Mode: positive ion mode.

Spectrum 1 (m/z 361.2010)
abundant (50-100%): 343.1904 [C21H27O4+]	343.0812	279.1742 [C20H23O+]	325.2157	253.1585 [C18H21O+]	297.1848 [C20H25O2+] | less abundant (15-50%): 271.1690 [C18H23O2+]	235.1481 [C18H19+]	269.1899 [C19H25O+]	315.1961 [C20H27O3+]	343.2257	269.1536 [C18H21O2+]	325.1801 [C21H25O3+]	301.1801 [C19H25O3+]	283.1692 [C19H23O2+]	361.2014 [C21H29O5+ precursor]	223.1479 [C17H19+]	307.2054	225.1273 [C16H17O+]	301.1435 [C18H21O4+]	261.1635	225.1637 [C17H21+]	163.0754 [C10H11O2+]	185.1172 [C10H17O3+]	287.1638	173.0962 [C12H13O+]	281.1895	229.1586 [C16H21O+]	342.1779	285.1485 [C18H21O3+]	237.1639 [C18H21+]	209.1323 [C16H17+]	251.1792 [C19H23+]	300.1680	251.1431 [C18H19O+]	241.1589 [C17H21O+]
Annotation: The ion is C21H29O5+. It comes off at 30.0 min.

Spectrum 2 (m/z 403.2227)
abundant (50-100%): 342.2063 [C21H28NO3+] | less abundant (15-50%): 324.1957 [C21H26NO2+]	296.2009 [C20H26NO+] | low abundance (0-15%): 307.1693 [C21H23O2+]	86.0607 [C4H8NO+]	279.1743 [C20H23O+]	297.1852 [C20H25O2+]	306.1851 [C21H24NO+]	289.1587 [C21H21O+]	229.1587 [C16H21O+]	325.1797 [C21H25O3+]	239.1429 [C17H19O+]	265.1586 [C19H21O+]	343.2097	61.0405	269.1537	322.1805	283.1694	257.1533	261.1635	350.1758	314.2108	237.1638	385.1187
Annotation: Ion formula probably C22H31N2O5+. It comes off at 30.0 min.

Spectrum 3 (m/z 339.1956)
abundant (50-100%): 279.1743 [C20H23O+]	339.1952 [C22H27O3+ precursor] | less abundant (15-50%): 265.1586 [C19H21O+]	307.1691 [C21H23O2+]	245.0919	261.1637 [C20H21+]	203.0814	266.1663 [C19H22O+•]	321.1849 [C22H25O2+] | low abundance (0-15%): 251.1792 [C19H23+]	311.2004 [C21H27O2+]	237.1638 [C18H21+]	209.1325 [C16H17+]	246.0956	279.1391 [C19H19O2+]	251.1432 [C18H19O+]	247.1477	289.1585 [C21H21O+]	297.1846 [C20H25O2+]	237.1273 [C17H17O+]	280.1778	229.1220 [C15H17O2+]	171.0805 [C12H11O+]	183.1169 [C14H15+]	253.1218	283.1692 [C19H23O2+]	255.1377 [C17H19O2+]	111.1172 [C8H15+]	221.1322 [C17H17+]	267.1746 [C19H23O+]	169.1010 [C13H13+]	299.1104	203.1065	235.1478	223.1480	293.1895
Annotation: The ion is C22H27O3+. It comes off at 29.6 min.

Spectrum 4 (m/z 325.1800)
abundant (50-100%): 253.1586 [C18H21O+]	235.1480 [C18H19+]	149.0234 [C8H5O3+]	307.2055 | less abundant (15-50%): 265.1586 [C19H21O+]	69.0342 [C4H5O+]	325.1795 [C21H25O3+ precursor]	223.1481 [C17H19+]	143.0856 [C11H11+]	209.1325 [C16H17+]	251.1430 [C18H19O+]	225.1637 [C17H21+]	155.0855 [C12H11+]	215.1431 [C15H19O+]	307.1695 [C21H23O2+]	289.1947 | low abundance (0-15%): 237.1273 [C17H17O+]	229.1588 [C16H21O+]	169.1012 [C13H13+]	189.1274 [C13H17O+]	277.1951	57.0707 [C4H9+]	237.1638 [C18H21+]	279.1740	247.1480 [C19H19+]	221.1325 [C17H17+]	253.1945	150.0267	195.1168 [C15H15+]	233.1323 [C18H17+]	149.0962 [C10H13O+]	297.1850 [C20H25O2+]	185.1324 [C14H17+]	293.1534 [C20H21O2+]	283.1693 [C19H23O2+]	171.1168 [C13H15+]
Annotation: The ion is C21H25O3+. It comes off at 30.0 min.

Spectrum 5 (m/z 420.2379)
abundant (50-100%): 357.2057 [C22H29O4+]	265.1586	297.1848 [C20H25O2+] | less abundant (15-50%): 307.1691 [C21H23O2+]	149.0234 [C8H5O3+]	71.0863 [C5H11+]	325.1797 [C21H25O3+]	85.1018 [C6H13+] | low abundance (0-15%): 339.1953 [C22H27O3+]	385.2010 [C23H29O5+]	298.1920	108.0447	269.1535 [C18H21O2+]	57.0707 [C4H9+]	279.1379	293.1533	237.1637 [C18H21+]	283.1692 [C19H23O2+]	209.1326 [C16H17+]	247.1480	358.2060	279.1740	367.1905 [C23H27O4+]	266.1620	237.1273	340.1897	221.1323 [C17H17+]	211.1480 [C16H19+]	270.1609	251.1431	326.1852	150.0267	353.1744	359.2052	171.1169	335.1634
Annotation: Ion C23H34NO6+, likely [M+NH4]+ of C23H30O6; structure open. It comes off at 30.3 min.

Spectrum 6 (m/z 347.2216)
abundant (50-100%): 311.2003 [C21H27O2+]	329.2108 [C21H29O3+] | less abundant (15-50%): 347.2207 [C21H31O4+ precursor]	227.1429 [C16H19O+]	287.0548	255.1741 [C18H23O+] | low abundance (0-15%): 293.1898 [C21H25O+]	315.0496	113.0600 [C6H9O2+]	245.1534 [C16H21O2+]	85.0654 [C5H9O+]	217.1586 [C15H21O+]	329.1764	267.1740	253.1588 [C18H21O+]	201.1273 [C14H17O+]	269.1533	187.1117 [C13H15O+]	215.1431 [C15H19O+]	265.1586 [C19H21O+]	243.0651	239.1428	287.1647 [C18H23O3+]	257.1536 [C17H21O2+]	312.2038	223.1481	241.1587 [C17H21O+]	209.1325	121.0651	275.1789	125.0964	145.1010	235.1481	286.1523	197.1326	183.1167
Annotation: Ion C21H31O4+, likely [M+H]+ of C21H30O4; structure open. It comes off at 30.1 min.
Structure candidates for C21H30O4 [M+H]+, most likely first: 6beta,11alpha-Dihydroxyprogesterone, CC(=O)C1CCC2C3CC(O)C4=CC(=O)CCC4(C)C3C(O)CC12C (6%); Corticosterone, CC12CCC(=O)C=C1CCC1C2C(O)CC2(C)C(C(=O)CO)CCC12 (5%); 13,14-dehydro-15-cyclohexyl Carbaprostacyclin, O=C(O)CCCC=C1CC2CC(O)C(C#CC3(O)CCCCC3)C2C1 (4%); none of these (85%)

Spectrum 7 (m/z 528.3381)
abundant (50-100%): 185.1172 [C10H17O3+] | low abundance (0-15%): 229.1434 [C12H21O4+]	89.0602 [C4H9O2+]	133.0860 [C6H13O3+]	87.0447	177.1121	186.1202	89.0239	95.0859
Annotation: Ion C24H50NO11+, likely [M+NH4]+ of C24H46O11; structure open. It comes off at 30.3 min.

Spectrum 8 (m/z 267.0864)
abundant (50-100%): 249.0756 [C13H13O5+]	231.0651 [C13H11O4+]	219.0651 [C12H11O4+]	98.9846	207.0652 [C11H11O4+] | less abundant (15-50%): 267.0862 [C13H15O6+ precursor]	203.0703 [C12H11O3+]	205.0496 [C11H9O4+] | low abundance (0-15%): 177.0546 [C10H9O3+]	155.0468	181.0494 [C9H9O4+]	69.0706 [C5H9+]	178.0942	109.1015	95.0859 [C7H11+]	221.0807 [C12H13O4+]	81.0705 [C6H9+]	249.1848	123.1171	203.1067	177.0911	250.0790	175.0756	149.0598	83.0861	231.1015	249.1115	193.0497	221.1325	189.0541	191.0701	195.1017	205.0858	137.0598	223.0961	97.1016
Annotation: The ion is C13H15O6+. It comes off at 29.8 min.

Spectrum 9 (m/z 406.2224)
abundant (50-100%): 353.1745 [C22H25O4+]	371.1851 [C22H27O5+] | less abundant (15-50%): 325.1797 [C21H25O3+]	283.1689	121.0650 [C8H9O+]	335.1639 [C22H23O3+]	307.1690 [C21H23O2+]	343.1895	311.1636	265.1587 [C19H21O+] | low abundance (0-15%): 293.1531	344.2119	245.1172 [C15H17O3+]	281.1532	313.1796 [C20H25O3+]	309.1854 [C21H25O2+]	269.1530	289.1586 [C21H21O+]	135.0804 [C9H11O+]	297.1479	251.1429	267.1747 [C19H23O+]	327.1954 [C21H27O3+]	187.1120 [C13H15O+]	295.1687	149.0233 [C8H5O3+]	221.1325 [C17H17+]	341.1751 [C21H25O4+]	285.1849 [C19H25O2+]	297.1844	253.1588 [C18H21O+]	237.1274	223.1481 [C17H19+]	267.1381	71.0863 [C5H11+]	301.1413
Annotation: Ion C22H32NO6+, likely [M+NH4]+ of C22H28O6; structure open. It comes off at 29.6 min.

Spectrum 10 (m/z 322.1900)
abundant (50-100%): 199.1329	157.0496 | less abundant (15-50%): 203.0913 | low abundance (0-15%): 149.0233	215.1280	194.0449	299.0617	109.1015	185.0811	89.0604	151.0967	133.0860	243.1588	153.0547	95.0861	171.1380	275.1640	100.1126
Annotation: No annotation. It comes off at 30.2 min.

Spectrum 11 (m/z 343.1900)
abundant (50-100%): 269.1897 [C19H25O+]	253.1585 [C18H21O+]	235.1479 [C18H19+]	271.1690	325.2159 | less abundant (15-50%): 307.2054	143.0855 [C11H11+]	223.1480 [C17H19+]	225.1636 [C17H21+]	215.1430 [C15H19O+]	229.1586 [C16H21O+]	343.1904 [C21H27O4+ precursor]	169.1011 [C13H13+]	269.1534 [C18H21O2+]	189.1273 [C13H17O+]	277.1949	209.1324 [C16H17+]	251.1429 [C18H19O+] | low abundance (0-15%): 283.1691 [C19H23O2+]	221.1323 [C17H17+]	289.1948	69.0342 [C4H5O+]	157.1011 [C12H13+]	241.1585 [C17H21O+]	185.1325 [C14H17+]	211.1481 [C16H19+]	233.1323 [C18H17+]	197.1324 [C15H17+]	301.1410	101.0237 [C4H5O3+]	171.1168 [C13H15+]	155.0854 [C12H11+]	195.1168 [C15H15+]	199.1482 [C15H19+]	295.2054	263.1793 [C20H23+]
Annotation: Ion formula probably C21H27O4+. It comes off at 30.1 min.

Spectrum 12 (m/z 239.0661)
abundant (50-100%): 179.0338 [C9H7O4+]	196.0603 [C9H10NO4+] | less abundant (15-50%): 163.0752	178.0498 [C9H8NO3+]	105.0338 [C7H5O+] | low abundance (0-15%): 91.0547 [C7H7+]	59.0499 [C3H7O+]	177.9922	89.0602	193.0859	222.0395 [C10H8NO5+]	180.0371	221.0806	239.0663 [C10H11N2O5+ precursor]	133.0860	149.0597
Annotation: Ion formula probably C10H11N2O5+. It comes off at 30.0 min.

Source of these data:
Species: Aspergillus nidulans
MS platform: Q Exactive
Preparation in this study: Organic solvent extracts of fungal cultures analysed by LC-MS/MS on a Q Exactive.
This injection: genotype: wild type; extract: organic solvent extract; strain: FGSC A4
Data set: Effect of HDAC inhibition on metabolome of Aspergillus nidulans and discovery of many aspercryptins
Keywords: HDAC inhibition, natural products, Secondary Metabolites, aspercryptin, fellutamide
